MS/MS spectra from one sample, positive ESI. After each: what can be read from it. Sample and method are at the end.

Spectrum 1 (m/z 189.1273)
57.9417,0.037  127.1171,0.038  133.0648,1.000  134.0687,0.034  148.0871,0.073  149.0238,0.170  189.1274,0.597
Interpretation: The ion is C13H17O+. Estimated probability 0.98. tR 440 s.
Peak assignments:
189.1274 C13H17O+ (precursor)
133.0648 C9H9O+ (loss of C4H8)

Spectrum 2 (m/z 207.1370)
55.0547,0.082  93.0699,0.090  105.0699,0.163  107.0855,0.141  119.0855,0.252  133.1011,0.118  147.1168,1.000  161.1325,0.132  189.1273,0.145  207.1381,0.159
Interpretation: The ion is C13H19O2+. Estimated probability 1.00. tR 289 s.
Peak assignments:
207.1381 C13H19O2+ (precursor)
189.1273 C13H17O+ (loss of H2O)
161.1325 C12H17+ (loss of CH2O2)
147.1168 C11H15+ (loss of C2H4O2)
133.1011 C10H13+ (loss of C3H6O2)
119.0855 C9H11+ (loss of C4H8O2)
107.0855 C8H11+
105.0699 C8H9+
93.0699 C7H9+
55.0547 C4H7+

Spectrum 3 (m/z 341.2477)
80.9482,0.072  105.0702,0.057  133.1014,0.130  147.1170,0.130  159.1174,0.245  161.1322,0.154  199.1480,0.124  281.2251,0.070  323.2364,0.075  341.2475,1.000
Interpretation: The ion is C23H33O2+. Likely class: Steroids and steroid derivatives. Estimated probability 1.00. tR 265 s.
Peak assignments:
341.2475 C23H33O2+ (precursor)
323.2364 C23H31O+ (loss of H2O)
199.1480 C15H19+
161.1322 C12H17+
159.1174 C12H15+
147.1170 C11H15+
133.1014 C10H13+
105.0702 C8H9+

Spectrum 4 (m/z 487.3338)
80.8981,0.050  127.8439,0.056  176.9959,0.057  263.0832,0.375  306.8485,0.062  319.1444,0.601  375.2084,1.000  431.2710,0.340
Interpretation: C30H48O3P+; most likely C30H47O3P as [M+H]+. No structure assigned. Likely class: Benzene and substituted derivatives. Estimated probability 0.98. tR 554 s.
Peak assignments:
431.2710 C26H40O3P+ (loss of C4H8)
375.2084 C22H32O3P+
263.0832 C14H16O3P+
Ranked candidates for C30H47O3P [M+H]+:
CCP(=O)(Oc1ccc(C(C)(C)C)cc1C(C)(C)C)Oc1ccc(C(C)(C)C)cc1C(C)(C)C (in silico): 8%
bis(2,4-ditert-butyl-6-methylphenyl) hydrogen phosphite, Cc1cc(C(C)(C)C)cc(C(C)(C)C)c1OP(O)Oc1c(C)cc(C(C)(C)C)cc1C(C)(C)C: 6%
bis(2,4-ditert-butylphenyl) ethyl phosphite, CCOP(Oc1ccc(C(C)(C)C)cc1C(C)(C)C)Oc1ccc(C(C)(C)C)cc1C(C)(C)C: 4%
bis(2,6-ditert-butyl-4-methylphenyl) hydrogen phosphite, Cc1cc(C(C)(C)C)c(OP(O)Oc2c(C(C)(C)C)cc(C)cc2C(C)(C)C)c(C(C)(C)C)c1: 4%
not listed: 78%

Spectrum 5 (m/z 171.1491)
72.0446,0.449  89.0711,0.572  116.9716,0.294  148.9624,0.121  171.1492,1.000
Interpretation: C9H19N2O+; most likely C9H18N2O as [M+H]+. No structure assigned. Estimated probability 0.94. tR 625 s.
Peak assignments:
171.1492 C9H19N2O+ (precursor)
89.0711 C3H9N2O+ (loss of C6H10)
72.0446 C3H6NO+ (loss of C6H13N)
Ranked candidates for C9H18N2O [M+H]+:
3-Cyclohexyl-1,1-dimethylurea, CN(C)C(=O)NC1CCCCC1: 28%
not listed: 72%

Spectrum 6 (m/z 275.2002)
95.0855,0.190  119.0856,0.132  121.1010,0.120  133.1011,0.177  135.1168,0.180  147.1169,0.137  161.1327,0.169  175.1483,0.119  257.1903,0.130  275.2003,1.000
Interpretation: The ion is C18H27O2+. Estimated probability 1.00. tR 309 s.
Peak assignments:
275.2003 C18H27O2+ (precursor)
257.1903 C18H25O+ (loss of H2O)
175.1483 C13H19+
161.1327 C12H17+
147.1169 C11H15+
135.1168 C10H15+
133.1011 C10H13+
121.1010 C9H13+
119.0856 C9H11+
95.0855 C7H11+

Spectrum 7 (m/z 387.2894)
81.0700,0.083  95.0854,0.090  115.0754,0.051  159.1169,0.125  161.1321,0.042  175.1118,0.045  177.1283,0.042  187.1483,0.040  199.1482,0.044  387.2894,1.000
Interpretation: The ion is C25H39O3+. Likely class: Steroids and steroid derivatives. Estimated probability 1.00. tR 388 s.
Peak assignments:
387.2894 C25H39O3+ (precursor)
199.1482 C15H19+
187.1483 C14H19+
177.1283 C12H17O+
175.1118 C12H15O+
161.1321 C12H17+
159.1169 C12H15+
115.0754 C6H11O2+
95.0854 C7H11+
81.0700 C6H9+

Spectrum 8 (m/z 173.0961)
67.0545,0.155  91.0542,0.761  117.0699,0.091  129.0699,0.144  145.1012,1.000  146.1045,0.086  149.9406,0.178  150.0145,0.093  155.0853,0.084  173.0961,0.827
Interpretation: The ion is C12H13O+. Possibly formed in the source. Estimated probability 0.95. tR 133 s.
Peak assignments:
173.0961 C12H13O+ (precursor)
155.0853 C12H11+ (loss of H2O)
145.1012 C11H13+ (loss of CO)
129.0699 C10H9+ (loss of C2H4O)
117.0699 C9H9+ (loss of C3H4O)
91.0542 C7H7+ (loss of C5H6O)
67.0545 C5H7+

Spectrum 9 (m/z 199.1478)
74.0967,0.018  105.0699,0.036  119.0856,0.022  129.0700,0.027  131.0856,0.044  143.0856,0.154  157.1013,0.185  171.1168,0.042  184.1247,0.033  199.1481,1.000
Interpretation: The ion is C15H19+. Estimated probability 1.00. tR 291 s.
Peak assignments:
199.1481 C15H19+ (precursor)
184.1247 C14H16+•
171.1168 C13H15+ (loss of C2H4)
157.1013 C12H13+ (loss of C3H6)
143.0856 C11H11+ (loss of C4H8)
131.0856 C10H11+ (loss of C5H8)
129.0700 C10H9+ (loss of C5H10)
119.0856 C9H11+ (loss of C6H8)
105.0699 C8H9+ (loss of C7H10)

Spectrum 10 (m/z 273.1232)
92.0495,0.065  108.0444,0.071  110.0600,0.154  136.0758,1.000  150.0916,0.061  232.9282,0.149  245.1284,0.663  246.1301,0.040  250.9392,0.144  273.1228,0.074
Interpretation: C15H17N2O3+; most likely C15H16N2O3 as [M+H]+. No structure assigned. Estimated probability 0.71. tR 193 s.
Peak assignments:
273.1228 C15H17N2O3+ (precursor)
245.1284 C14H17N2O2+ (loss of CO)
150.0916 C9H12NO+
136.0758 C8H10NO+
110.0600 C6H8NO+
108.0444 C6H6NO+
92.0495 C6H6N+

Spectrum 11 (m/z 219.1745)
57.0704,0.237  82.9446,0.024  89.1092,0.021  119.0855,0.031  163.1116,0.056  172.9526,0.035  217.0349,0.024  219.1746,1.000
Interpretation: C15H23O+; most likely C15H22O as [M+H]+. No structure assigned. Estimated probability 0.95. tR 392 s.
Peak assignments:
219.1746 C15H23O+ (precursor)
163.1116 C11H15O+ (loss of C4H8)
119.0855 C9H11+
57.0704 C4H9+
Ranked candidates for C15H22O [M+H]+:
3,5-Di-tert-butylbenzaldehyde, CC(C)(C)c1cc(C=O)cc(C(C)(C)C)c1: 42%
not listed: 58%

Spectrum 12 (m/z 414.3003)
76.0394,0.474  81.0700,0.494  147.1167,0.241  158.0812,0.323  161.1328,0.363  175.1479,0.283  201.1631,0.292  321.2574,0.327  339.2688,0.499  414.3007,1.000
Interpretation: Glycoursodeoxycholic acid, C26H43NO5, [M+H-2H2O]+, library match (level 2). SMILES CC(CCC(=O)NCC(=O)O)C1CCC2C3C(O)CC4CC(O)CCC4(C)C3CCC12C Could also be glycodeoxycholic acid (CC(CCC(=O)NCC(=O)O)C1CCC2C3CCC4CC(O)CCC4(C)C3CC(O)C12C). Belongs to Lipids and lipid-like molecules > Steroids and steroid derivatives. tR 274 s.
Peak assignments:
414.3007 C26H40NO3+ (precursor)
339.2688 C24H35O+ (loss of C2H5NO2)
321.2574 C24H33+ (loss of C2H7NO3)
201.1631 C15H21+
175.1479 C13H19+
161.1328 C12H17+
158.0812 C7H12NO3+
147.1167 C11H15+
81.0700 C6H9+
76.0394 C2H6NO2+

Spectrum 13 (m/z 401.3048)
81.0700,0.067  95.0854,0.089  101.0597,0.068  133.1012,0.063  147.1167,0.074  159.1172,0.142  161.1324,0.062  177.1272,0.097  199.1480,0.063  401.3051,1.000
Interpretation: The ion is C26H41O3+. Likely class: Steroids and steroid derivatives. Estimated probability 0.90. tR 409 s.
Peak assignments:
401.3051 C26H41O3+ (precursor)
199.1480 C15H19+
177.1272 C12H17O+
161.1324 C12H17+
159.1172 C12H15+
147.1167 C11H15+
133.1012 C10H13+
101.0597 C5H9O2+
95.0854 C7H11+
81.0700 C6H9+

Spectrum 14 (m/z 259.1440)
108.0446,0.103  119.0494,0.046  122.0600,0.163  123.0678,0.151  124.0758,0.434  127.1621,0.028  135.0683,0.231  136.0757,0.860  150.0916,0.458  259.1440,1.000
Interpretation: C15H19N2O2+; most likely C15H18N2O2 as [M+H]+. No structure assigned. Estimated probability 0.98. tR 157 s.
Peak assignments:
259.1440 C15H19N2O2+ (precursor)
150.0916 C9H12NO+
136.0757 C8H10NO+
135.0683 C8H9NO+•
124.0758 C7H10NO+
123.0678 C7H9NO+•
122.0600 C7H8NO+
119.0494 C8H7O+
108.0446 C6H6NO+
Ranked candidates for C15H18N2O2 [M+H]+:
COc1ccc(NCCNc2ccc(O)cc2)cc1 (in silico): 7%
4-[2-(4-methoxyanilino)ethoxy]aniline, COc1ccc(NCCOc2ccc(N)cc2)cc1: 4%
4-[2-(4-aminophenoxy)ethyl-methylamino]phenol, CN(CCOc1ccc(N)cc1)c1ccc(O)cc1: 4%
not listed: 85%

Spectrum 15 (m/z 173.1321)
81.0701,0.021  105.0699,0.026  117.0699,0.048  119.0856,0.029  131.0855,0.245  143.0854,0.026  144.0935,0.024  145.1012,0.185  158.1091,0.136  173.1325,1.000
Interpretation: The ion is C13H17+. Estimated probability 1.00. tR 288 s.
Peak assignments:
173.1325 C13H17+ (precursor)
158.1091 C12H14+•
145.1012 C11H13+ (loss of C2H4)
143.0854 C11H11+ (loss of C2H6)
131.0855 C10H11+ (loss of C3H6)
119.0856 C9H11+ (loss of C4H6)
117.0699 C9H9+ (loss of C4H8)
105.0699 C8H9+ (loss of C5H8)
81.0701 C6H9+ (loss of C7H8)
Ranked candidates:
4,6,7-trimethyl-1,2,3,4-tetrahydronaphthalen-1-ol, Cc1cc2c(cc1C)C(O)CCC2C as [M+H-H2O]+: 5%
2,2,4,7-tetramethyl-1,3-dihydroinden-1-ol, Cc1ccc(C)c2c1CC(C)(C)C2O as [M+H-H2O]+: 4%
1,1,6-Trimethyl-1,2-dihydronaphthalene, Cc1ccc2c(c1)C=CCC2(C)C as [M+H]+: 3%
not listed: 88%

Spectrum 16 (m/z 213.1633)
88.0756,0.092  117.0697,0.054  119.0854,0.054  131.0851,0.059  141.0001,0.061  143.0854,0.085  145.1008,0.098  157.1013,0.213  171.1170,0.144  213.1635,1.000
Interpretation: The ion is C16H21+. Estimated probability 1.00. tR 288 s.
Peak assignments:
213.1635 C16H21+ (precursor)
171.1170 C13H15+ (loss of C3H6)
157.1013 C12H13+ (loss of C4H8)
145.1008 C11H13+ (loss of C5H8)
143.0854 C11H11+ (loss of C5H10)
131.0851 C10H11+ (loss of C6H10)
119.0854 C9H11+ (loss of C7H10)
117.0697 C9H9+ (loss of C7H12)
Ranked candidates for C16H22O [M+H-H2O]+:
1,4a-dimethyl-2,3,4,9,10,10a-hexahydrophenanthren-1-ol, CC1(O)CCCC2(C)c3ccccc3CCC12: 13%
1,1,4a-trimethyl-3,4,9,9a-tetrahydro-2H-fluoren-9-ol, CC1(C)CCCC2(C)c3ccccc3C(O)C12: 7%
2,4a-dimethyl-1,3,4,9,10,10a-hexahydrophenanthren-2-ol, CC1(O)CCC2(C)c3ccccc3CCC2C1: 5%
not listed: 75%

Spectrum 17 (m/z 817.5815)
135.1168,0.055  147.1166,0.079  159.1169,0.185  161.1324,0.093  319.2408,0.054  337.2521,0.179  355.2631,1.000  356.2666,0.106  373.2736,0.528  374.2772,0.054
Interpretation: The ion is C48H81O10+. Likely class: Steroids and steroid derivatives. Estimated probability 1.00. tR 290 s.
Peak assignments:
373.2736 C24H37O3+
355.2631 C24H35O2+
337.2521 C24H33O+
161.1324 C12H17+
159.1169 C12H15+
147.1166 C11H15+
135.1168 C10H15+
Ranked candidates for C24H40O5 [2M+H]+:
Muricholic acid, CC(CCC(=O)O)C1CCC2C3C(O)C(O)C4CC(O)CCC4(C)C3CCC12C: 30%
not listed: 70%

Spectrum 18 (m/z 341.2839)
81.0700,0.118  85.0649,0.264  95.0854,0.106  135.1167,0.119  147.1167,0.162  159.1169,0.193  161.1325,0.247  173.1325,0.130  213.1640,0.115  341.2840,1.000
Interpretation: The ion is C24H37O+. Likely class: Steroids and steroid derivatives. Estimated probability 1.00. tR 299 s.
Peak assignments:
341.2840 C24H37O+ (precursor)
213.1640 C16H21+
173.1325 C13H17+
161.1325 C12H17+
159.1169 C12H15+
147.1167 C11H15+
135.1167 C10H15+
95.0854 C7H11+
85.0649 C5H9O+
81.0700 C6H9+

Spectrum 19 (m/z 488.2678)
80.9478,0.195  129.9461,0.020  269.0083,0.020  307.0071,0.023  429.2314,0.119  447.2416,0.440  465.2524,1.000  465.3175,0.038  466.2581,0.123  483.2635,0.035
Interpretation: No annotation. tR 294 s.

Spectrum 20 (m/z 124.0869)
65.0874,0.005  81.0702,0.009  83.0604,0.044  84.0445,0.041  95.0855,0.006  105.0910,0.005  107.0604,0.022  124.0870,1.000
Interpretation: The ion is C6H10N3+. Likely class: Diazines. Estimated probability 1.00. tR 573 s.
Peak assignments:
124.0870 C6H10N3+ (precursor)
107.0604 C6H7N2+ (loss of NH3)
83.0604 C4H7N2+ (loss of C2H3N)

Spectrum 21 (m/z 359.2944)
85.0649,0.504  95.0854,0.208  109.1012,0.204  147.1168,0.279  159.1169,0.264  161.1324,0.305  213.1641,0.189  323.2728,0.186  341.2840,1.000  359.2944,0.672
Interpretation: The ion is C24H39O2+. Likely class: Steroids and steroid derivatives. Estimated probability 1.00. tR 299 s.
Peak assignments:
359.2944 C24H39O2+ (precursor)
341.2840 C24H37O+ (loss of H2O)
323.2728 C24H35+ (loss of 2 H2O)
213.1641 C16H21+
161.1324 C12H17+
159.1169 C12H15+
147.1168 C11H15+
109.1012 C8H13+
95.0854 C7H11+
85.0649 C5H9O+
Ranked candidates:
CC(CCCO)C1CCC2=C3CCC4CC(O)CCC4(C)C3CC(O)C21C as [M+H-H2O]+: 17%
5beta-Cholane-3alpha,7alpha,12alpha,24-tetrol, CC(CCCO)C1CCC2C3C(O)CC4CC(O)CCC4(C)C3CC(O)C12C as [M+H-2H2O]+: 7%
not listed: 76%

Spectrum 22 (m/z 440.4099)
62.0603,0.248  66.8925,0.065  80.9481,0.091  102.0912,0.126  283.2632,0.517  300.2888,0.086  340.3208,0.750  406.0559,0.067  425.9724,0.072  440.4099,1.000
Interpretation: C27H54NO3+; most likely C27H53NO3 as [M+H]+. No structure assigned. Estimated probability 0.95. tR 420 s.
Peak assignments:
440.4099 C27H54NO3+ (precursor)
340.3208 C21H42NO2+
300.2888 C18H38NO2+
283.2632 C18H35O2+
102.0912 C5H12NO+
62.0603 C2H8NO+
Ranked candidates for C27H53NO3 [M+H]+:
CCCCCCCCCCCCCCCC(=O)OCCN1C(C)(C)CC(O)CC1(C)C (in silico): 20%
not listed: 80%

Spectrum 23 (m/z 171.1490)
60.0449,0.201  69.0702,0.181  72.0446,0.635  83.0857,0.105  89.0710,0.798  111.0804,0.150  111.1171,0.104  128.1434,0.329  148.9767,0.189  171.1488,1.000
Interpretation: C9H19N2O+; most likely C9H18N2O as [M+H]+. No structure assigned. Estimated probability 0.96. tR 706 s.
Peak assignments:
171.1488 C9H19N2O+ (precursor)
128.1434 C8H18N+ (loss of HNCO)
111.1171 C8H15+ (loss of CH4N2O)
111.0804 C7H11O+ (loss of C2H8N2)
89.0710 C3H9N2O+ (loss of C6H10)
83.0857 C6H11+ (loss of C3H8N2O)
72.0446 C3H6NO+ (loss of C6H13N)
69.0702 C5H9+
60.0449 C2H6NO+
Ranked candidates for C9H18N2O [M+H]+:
3-Cyclohexyl-1,1-dimethylurea, CN(C)C(=O)NC1CCCCC1: 13%
3-amino-N-cyclohexylpropanamide, NCCC(=O)NC1CCCCC1: 7%
3-amino-N-(1-methylcyclopentyl)propanamide, CC1(NC(=O)CCN)CCCC1: 3%
not listed: 77%

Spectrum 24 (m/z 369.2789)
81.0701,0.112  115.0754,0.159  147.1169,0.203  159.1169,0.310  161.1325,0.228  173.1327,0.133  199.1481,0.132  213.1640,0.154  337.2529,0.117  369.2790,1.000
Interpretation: The ion is C25H37O2+. Likely class: Steroids and steroid derivatives. Estimated probability 1.00. tR 339 s.
Peak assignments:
369.2790 C25H37O2+ (precursor)
337.2529 C24H33O+ (loss of CH4O)
213.1640 C16H21+
199.1481 C15H19+
173.1327 C13H17+
161.1325 C12H17+
159.1169 C12H15+
147.1169 C11H15+
115.0754 C6H11O2+
81.0701 C6H9+

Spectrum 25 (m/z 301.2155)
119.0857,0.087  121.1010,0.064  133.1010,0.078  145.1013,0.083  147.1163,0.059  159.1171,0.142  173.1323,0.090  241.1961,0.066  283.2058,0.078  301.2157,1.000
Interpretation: The ion is C20H29O2+. Estimated probability 0.95. tR 309 s.
Peak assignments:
301.2157 C20H29O2+ (precursor)
283.2058 C20H27O+ (loss of H2O)
173.1323 C13H17+
159.1171 C12H15+
147.1163 C11H15+
145.1013 C11H13+
133.1010 C10H13+
121.1010 C9H13+
119.0857 C9H11+

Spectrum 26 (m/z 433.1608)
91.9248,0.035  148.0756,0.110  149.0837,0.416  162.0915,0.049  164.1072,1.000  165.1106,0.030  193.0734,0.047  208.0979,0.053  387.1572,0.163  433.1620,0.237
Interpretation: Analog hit: BAPTA | O=C(O)CN(CC(=O)O)c1ccccc1OCCOc1ccccc1N(CC(=O)O)CC(=O)O | [M+H]+ | delta -43.9898 | -CO2. Likely C21H24N2O8, observed as [M+H]+. Suggests a carboxyl group missing. The scaffold is a hypothesis. tR 184 s.
Peak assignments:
433.1620 C21H25N2O8+ (precursor)
164.1072 C10H14NO+
162.0915 C10H12NO+
149.0837 C9H11NO+•
148.0756 C9H10NO+

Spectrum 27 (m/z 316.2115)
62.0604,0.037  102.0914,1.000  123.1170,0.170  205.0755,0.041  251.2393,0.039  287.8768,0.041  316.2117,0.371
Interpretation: C16H30NO5+; most likely C16H29NO5 as [M+H]+. No structure assigned. Likely class: Fatty Acyls. Estimated probability 0.94. tR 119 s.
Peak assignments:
316.2117 C16H30NO5+ (precursor)
123.1170 C9H15+
102.0914 C5H12NO+
Ranked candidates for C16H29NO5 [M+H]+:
COC(=O)CCC(=O)OCCN1C(C)(C)CC(O)CC1(C)C: 10%
CC1(C)CC(OC(=O)CCCC(=O)O)CC(C)(C)N1CCO (in silico): 4%
COC(=O)CCC(=O)OC1CC(C)(C)N(CCO)C(C)(C)C1 (in silico): 4%
not listed: 82%

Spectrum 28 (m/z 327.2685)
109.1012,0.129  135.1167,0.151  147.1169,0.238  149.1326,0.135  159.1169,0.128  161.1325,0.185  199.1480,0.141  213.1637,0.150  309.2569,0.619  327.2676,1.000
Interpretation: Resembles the [M+H-2H2O]+ spectrum of Lithocholic acid (CC(CCC(=O)O)C1CCC2C3CCC4CC(O)CCC4(C)C3CCC12C, m/z 341.2839); the precursor differs by -CH2. Ion formula C23H35O+. The formula is firmer than the structure. tR 291 s.
Peak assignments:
327.2676 C23H35O+ (precursor)
309.2569 C23H33+ (loss of H2O)
213.1637 C16H21+
199.1480 C15H19+
161.1325 C12H17+
159.1169 C12H15+
149.1326 C11H17+
147.1169 C11H15+
135.1167 C10H15+
109.1012 C8H13+

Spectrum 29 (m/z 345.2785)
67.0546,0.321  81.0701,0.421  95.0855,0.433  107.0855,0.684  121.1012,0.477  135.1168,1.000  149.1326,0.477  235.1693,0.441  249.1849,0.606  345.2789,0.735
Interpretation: The ion is C23H37O2+. Likely class: Steroids and steroid derivatives. Estimated probability 0.99. tR 291 s.
Peak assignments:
345.2789 C23H37O2+ (precursor)
249.1849 C16H25O2+ (loss of C7H12)
235.1693 C15H23O2+
149.1326 C11H17+
135.1168 C10H15+
121.1012 C9H13+
107.0855 C8H11+
95.0855 C7H11+
81.0701 C6H9+
67.0546 C5H7+
Ranked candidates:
CC(CCC(=O)O)C1CCC2C1CCC1C2CCC2CC(O)CCC21C as [M+H-H2O]+: 13%
CC(CCC(=O)O)C1CCC2C3CCC4CC(O)CCC4C3CCC12C as [M+H-H2O]+: 9%
Cardanolide, CC12CCCCC1CCC1C2CCC2(C)C(C3COC(=O)C3)CCC12 as [M+H]+: 3%
not listed: 75%

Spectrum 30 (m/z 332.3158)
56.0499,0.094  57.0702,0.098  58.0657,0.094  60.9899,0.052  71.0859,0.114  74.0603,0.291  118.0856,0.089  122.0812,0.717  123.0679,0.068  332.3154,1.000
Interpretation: The ion is C19H42NO3+. Likely class: Organonitrogen compounds. Estimated probability 0.95. tR 355 s.
Peak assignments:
332.3154 C19H42NO3+ (precursor)
122.0812 C4H12NO3+
118.0856 C5H12NO2+
74.0603 C3H8NO+
71.0859 C5H11+
58.0657 C3H8N+
57.0702 C4H9+
56.0499 C3H6N+
Ranked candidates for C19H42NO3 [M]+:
CCCCCCCCCCCCCCC[N+](O)(CCO)CCO (in silico): 15%
not listed: 85%

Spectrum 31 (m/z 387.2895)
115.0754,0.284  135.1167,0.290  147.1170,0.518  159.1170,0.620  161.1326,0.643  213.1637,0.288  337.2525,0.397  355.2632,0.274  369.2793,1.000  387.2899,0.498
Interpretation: The ion is C25H39O3+. Likely class: Steroids and steroid derivatives. Estimated probability 1.00. tR 338 s.
Peak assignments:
387.2899 C25H39O3+ (precursor)
369.2793 C25H37O2+ (loss of H2O)
355.2632 C24H35O2+ (loss of CH4O)
337.2525 C24H33O+ (loss of CH6O2)
213.1637 C16H21+
161.1326 C12H17+
159.1170 C12H15+
147.1170 C11H15+
135.1167 C10H15+
115.0754 C6H11O2+

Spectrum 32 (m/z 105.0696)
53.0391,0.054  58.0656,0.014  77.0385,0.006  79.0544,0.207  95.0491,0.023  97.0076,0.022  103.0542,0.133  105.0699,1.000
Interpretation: The ion is C8H9+. Estimated probability 1.00. tR 288 s.
Peak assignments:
105.0699 C8H9+ (precursor)
79.0544 C6H7+ (loss of C2H2)
53.0391 C4H5+ (loss of C4H4)

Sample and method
Acquired on: Q Exactive
Run details: method: C18 reverse phase, positive ESI, Q Exactive; run type: standard
Project: ONR Primary Bile acids
MassIVE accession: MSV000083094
